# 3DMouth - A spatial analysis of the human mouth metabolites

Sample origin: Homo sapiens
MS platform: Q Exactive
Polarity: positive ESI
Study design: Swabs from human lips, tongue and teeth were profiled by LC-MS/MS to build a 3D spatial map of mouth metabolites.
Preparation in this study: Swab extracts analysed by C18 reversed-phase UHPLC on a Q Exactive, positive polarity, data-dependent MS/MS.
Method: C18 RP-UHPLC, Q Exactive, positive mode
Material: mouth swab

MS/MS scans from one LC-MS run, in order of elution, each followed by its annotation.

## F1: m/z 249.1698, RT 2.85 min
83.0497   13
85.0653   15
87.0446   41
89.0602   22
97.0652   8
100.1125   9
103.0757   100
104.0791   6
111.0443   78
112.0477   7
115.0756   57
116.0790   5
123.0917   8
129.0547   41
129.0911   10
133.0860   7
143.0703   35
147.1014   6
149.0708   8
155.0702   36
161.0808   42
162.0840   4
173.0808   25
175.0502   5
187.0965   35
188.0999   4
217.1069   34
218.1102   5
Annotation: Likely formula C12H24O5 ([M+H]+, ion C12H25O5+). (p = 0.93).
Peak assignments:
187.0965: C9H15O4+
161.0808: C7H13O4+
147.1014: C7H15O3+
133.0860: C6H13O3+
129.0911: C7H13O2+
129.0547: C6H9O3+
115.0756: C6H11O2+
111.0443: C6H7O2+
103.0757: C5H11O2+
97.0652: C6H9O+
89.0602: C4H9O2+
87.0446: C4H7O2+
85.0653: C5H9O+
83.0497: C5H7O+

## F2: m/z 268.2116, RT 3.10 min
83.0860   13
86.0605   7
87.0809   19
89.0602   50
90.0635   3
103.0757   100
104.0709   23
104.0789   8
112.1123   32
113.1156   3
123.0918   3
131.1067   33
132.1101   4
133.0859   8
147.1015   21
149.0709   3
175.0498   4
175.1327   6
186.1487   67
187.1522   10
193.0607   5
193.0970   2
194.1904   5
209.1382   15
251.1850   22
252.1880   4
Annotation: Ion formula C12H30NO5+; adduct and structure open. Likely class: Organooxygen compounds. (p = 1.00).
Peak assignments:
251.1850: C12H27O5+
209.1382: C9H21O5+
186.1487: C10H20NO2+
175.1327: C9H19O3+
147.1015: C7H15O3+
133.0859: C6H13O3+
131.1067: C7H15O2+
103.0757: C5H11O2+
89.0602: C4H9O2+
87.0809: C5H11O+
83.0860: C6H11+

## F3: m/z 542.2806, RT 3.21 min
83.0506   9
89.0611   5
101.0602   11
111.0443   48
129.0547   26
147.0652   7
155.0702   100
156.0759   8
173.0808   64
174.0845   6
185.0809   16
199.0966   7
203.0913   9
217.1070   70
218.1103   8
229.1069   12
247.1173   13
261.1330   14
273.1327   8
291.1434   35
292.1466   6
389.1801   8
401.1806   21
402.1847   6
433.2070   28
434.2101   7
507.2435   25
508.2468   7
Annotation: Likely formula C23H40O13 ([M+NH4]+, ion C23H44NO13+). Likely class: Glycerolipids. (p = 1.00).
Peak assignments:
507.2435: C23H39O12+
433.2070: C20H33O10+
291.1434: C13H23O7+
273.1327: C13H21O6+
261.1330: C12H21O6+
247.1173: C11H19O6+
229.1069: C11H17O5+
217.1070: C10H17O5+
203.0913: C9H15O5+
199.0966: C10H15O4+
185.0809: C9H13O4+
147.0652: C6H11O4+
129.0547: C6H9O3+
111.0443: C6H7O2+
101.0602: C5H9O2+
89.0611: C4H9O2+
83.0506: C5H7O+

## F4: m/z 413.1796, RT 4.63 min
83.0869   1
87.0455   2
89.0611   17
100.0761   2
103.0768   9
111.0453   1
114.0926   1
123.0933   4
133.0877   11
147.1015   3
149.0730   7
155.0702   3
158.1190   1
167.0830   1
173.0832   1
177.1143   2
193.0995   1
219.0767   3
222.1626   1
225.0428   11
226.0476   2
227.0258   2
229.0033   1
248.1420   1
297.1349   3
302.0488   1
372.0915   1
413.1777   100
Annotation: Likely formula C18H30O9 ([M+Na]+, ion C18H30NaO9+). Another ion of the same compound would help confirm this. (p = 0.93).
Peak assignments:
413.1777: precursor
177.1143: C8H17O4+
147.1015: C7H15O3+
133.0877: C6H13O3+
111.0453: C6H7O2+
103.0768: C5H11O2+
89.0611: C4H9O2+
87.0455: C4H7O2+
83.0869: C6H11+

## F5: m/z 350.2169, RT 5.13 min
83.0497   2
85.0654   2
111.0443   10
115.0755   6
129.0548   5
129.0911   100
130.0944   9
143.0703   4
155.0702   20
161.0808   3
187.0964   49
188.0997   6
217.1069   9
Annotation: Likely formula C16H28O7 ([M+NH4]+, ion C16H32NO7+). (p = 0.99).
Peak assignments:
217.1069: C10H17O5+
187.0964: C9H15O4+
129.0911: C7H13O2+
129.0548: C6H9O3+
115.0755: C6H11O2+
111.0443: C6H7O2+
